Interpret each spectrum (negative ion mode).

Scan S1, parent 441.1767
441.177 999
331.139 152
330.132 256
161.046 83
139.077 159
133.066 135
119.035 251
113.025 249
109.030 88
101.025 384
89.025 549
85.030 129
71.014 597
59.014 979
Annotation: Likely formula C21H30O10 ([M-H]-, ion C21H29O10-). Likely class: Prenol lipids. Estimated probability 0.99. Collision energy 27.5.
Structure candidates for C21H30O10 [M-H]-, most likely first: CC(C=CC1(O)C(C)=CC(=O)CC1(C)COC1OC(CO)C(O)C(O)C1O)=CC(=O)O: 47%; CC(C=CC1(O)C(COC2OC(CO)C(O)C(O)C2O)=CC(=O)CC1(C)C)=CC(=O)O: 11%; something else: 42%
Peaks: m/z 59.014 C2H3O2-; m/z 71.014 C3H3O2-; m/z 85.030 C4H5O2-; m/z 89.025 C3H5O3-; m/z 101.025 C4H5O3-; m/z 109.030 C6H5O2-; m/z 113.025 C5H5O3-; m/z 119.035 C4H7O4-; m/z 133.066 C9H9O-; m/z 139.077 C8H11O2-; m/z 161.046 C6H9O5-; m/z 330.132 C15H22O8-•; m/z 331.139 C15H23O8- (loss of C6H6O2); m/z 441.177 C21H29O10- precursor

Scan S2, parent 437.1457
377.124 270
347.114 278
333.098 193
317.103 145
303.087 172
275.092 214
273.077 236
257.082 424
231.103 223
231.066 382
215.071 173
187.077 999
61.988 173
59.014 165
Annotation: Composition C21H25O10-; not identified further. Estimated probability 1.00. Collision energy 27.5.
Peaks: m/z 59.014 C2H3O2-; m/z 187.077 C12H11O2-; m/z 215.071 C13H11O3-; m/z 231.066 C13H11O4-; m/z 231.103 C14H15O3-; m/z 257.082 C15H13O4- (loss of C6H12O6); m/z 273.077 C15H13O5- (loss of C6H12O5); m/z 275.092 C15H15O5- (loss of C6H10O5); m/z 303.087 C16H15O6- (loss of C5H10O4); m/z 317.103 C17H17O6- (loss of C4H8O4); m/z 333.098 C17H17O7- (loss of C4H8O3); m/z 347.114 C18H19O7- (loss of C3H6O3); m/z 377.124 C19H21O8- (loss of C2H4O2)

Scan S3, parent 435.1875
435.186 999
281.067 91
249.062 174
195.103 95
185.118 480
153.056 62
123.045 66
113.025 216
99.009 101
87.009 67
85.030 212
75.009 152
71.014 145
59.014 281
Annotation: Composition C19H31O11-; not identified further. Estimated probability 1.00. Collision energy 27.5.
Peaks: m/z 59.014 C2H3O2-; m/z 71.014 C3H3O2-; m/z 75.009 C2H3O3-; m/z 85.030 C4H5O2-; m/z 87.009 C3H3O3-; m/z 99.009 C4H3O3-; m/z 113.025 C5H5O3-; m/z 123.045 C7H7O2-; m/z 153.056 C8H9O3-; m/z 185.118 C10H17O3-; m/z 195.103 C11H15O3-; m/z 249.062 C9H13O8- (loss of C10H18O3); m/z 435.186 C19H31O11- precursor

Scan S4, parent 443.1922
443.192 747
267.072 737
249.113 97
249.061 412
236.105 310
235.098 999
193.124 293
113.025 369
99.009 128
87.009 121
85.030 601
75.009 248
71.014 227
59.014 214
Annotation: Likely formula C21H32O10 ([M-H]-, ion C21H31O10-). Estimated probability 0.79. Collision energy 27.5.
Peaks: m/z 59.014 C2H3O2-; m/z 71.014 C3H3O2-; m/z 75.009 C2H3O3-; m/z 85.030 C4H5O2-; m/z 87.009 C3H3O3-; m/z 99.009 C4H3O3-; m/z 113.025 C5H5O3-; m/z 193.124 C12H17O2-; m/z 235.098 C13H15O4-; m/z 249.061 C9H13O8- (loss of C12H18O2); m/z 249.113 C14H17O4- (loss of C7H14O6); m/z 267.072 C9H15O9- (loss of C12H16O); m/z 443.192 C21H31O10- precursor

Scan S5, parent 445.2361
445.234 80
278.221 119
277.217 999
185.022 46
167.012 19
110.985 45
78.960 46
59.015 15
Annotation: Likely formula C22H39O7P ([M-H]-, ion C22H38O7P-). Likely class: Glycerophospholipids. Estimated probability 0.98. Collision energy 27.5.
Structure candidates for C22H39O7P [M-H]-, most likely first: CCC=CCC=CCC=CCCCCCCCC(=O)OCC(O)COP(=O)(O)OC (in silico): 13%; CCC=CCC=CCC=CCCCCCCCC(=O)OC(CO)COP(=O)(O)OC (in silico): 4%; something else: 83%
Peaks: m/z 78.960 O3P-; m/z 110.985 CH4O4P-; m/z 185.022 C4H10O6P-; m/z 277.217 C18H29O2- (loss of C4H9O5P); m/z 445.234 C22H38O7P- precursor

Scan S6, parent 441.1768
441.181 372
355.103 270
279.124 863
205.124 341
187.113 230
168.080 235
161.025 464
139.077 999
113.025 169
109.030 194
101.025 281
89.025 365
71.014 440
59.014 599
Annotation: Composition C21H29O10-; not identified further. Likely class: Prenol lipids. Estimated probability 1.00. Collision energy 27.5.
Peaks: m/z 59.014 C2H3O2-; m/z 71.014 C3H3O2-; m/z 89.025 C3H5O3-; m/z 101.025 C4H5O3-; m/z 109.030 C6H5O2-; m/z 113.025 C5H5O3-; m/z 139.077 C8H11O2-; m/z 161.025 C9H5O3-; m/z 168.080 C9H12O3-•; m/z 187.113 C13H15O-; m/z 205.124 C13H17O2-; m/z 279.124 C15H19O5- (loss of C6H10O5); m/z 355.103 C16H19O9- (loss of C5H10O); m/z 441.181 C21H29O10- precursor

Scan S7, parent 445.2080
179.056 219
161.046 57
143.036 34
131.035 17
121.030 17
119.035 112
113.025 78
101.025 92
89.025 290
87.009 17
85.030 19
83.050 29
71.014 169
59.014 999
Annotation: Likely formula C21H34O10 ([M-H]-, ion C21H33O10-). Estimated probability 0.73. Collision energy 27.5.
Structure candidates, most likely first: CC(C=CC1(O)C(C)(C)CC(OC2OC(CO)C(O)C(O)C2O)CC1(C)O)=CC(=O)O as [M-H]-: 5%; CC(=O)C=CC=C1C(C)(C)CC(OC2OC(CO)C(O)C(O)C2O)CC1(C)O as [M+HCOO]-: 4%; CC(=CCC(COC1OC(CO)C(O)C(O)C1O)C(C)C(=O)O)CC1CC(C)C(=O)O1 as [M-H]-: 3%; something else: 88%
Peaks: m/z 59.014 C2H3O2-; m/z 71.014 C3H3O2-; m/z 89.025 C3H5O3-; m/z 101.025 C4H5O3-; m/z 113.025 C5H5O3-; m/z 119.035 C4H7O4-; m/z 161.046 C6H9O5-; m/z 179.056 C6H11O6-

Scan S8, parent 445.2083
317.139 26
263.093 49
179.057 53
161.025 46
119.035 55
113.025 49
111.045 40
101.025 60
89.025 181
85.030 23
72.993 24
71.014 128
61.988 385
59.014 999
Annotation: Composition C21H33O10-; not identified further. Likely class: Prenol lipids. Estimated probability 0.99. Collision energy 27.5.
Peaks: m/z 59.014 C2H3O2-; m/z 71.014 C3H3O2-; m/z 89.025 C3H5O3-; m/z 101.025 C4H5O3-; m/z 111.045 C6H7O2-; m/z 113.025 C5H5O3-; m/z 119.035 C4H7O4-; m/z 161.025 C9H5O3-; m/z 179.057 C6H11O6-

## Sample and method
Organism listed for the study: Ziziphus jujuba
Acquired on: Q Exactive
Project: Reference metabolome of Ziziphus jujuba, several tissues, redundant spectra removed
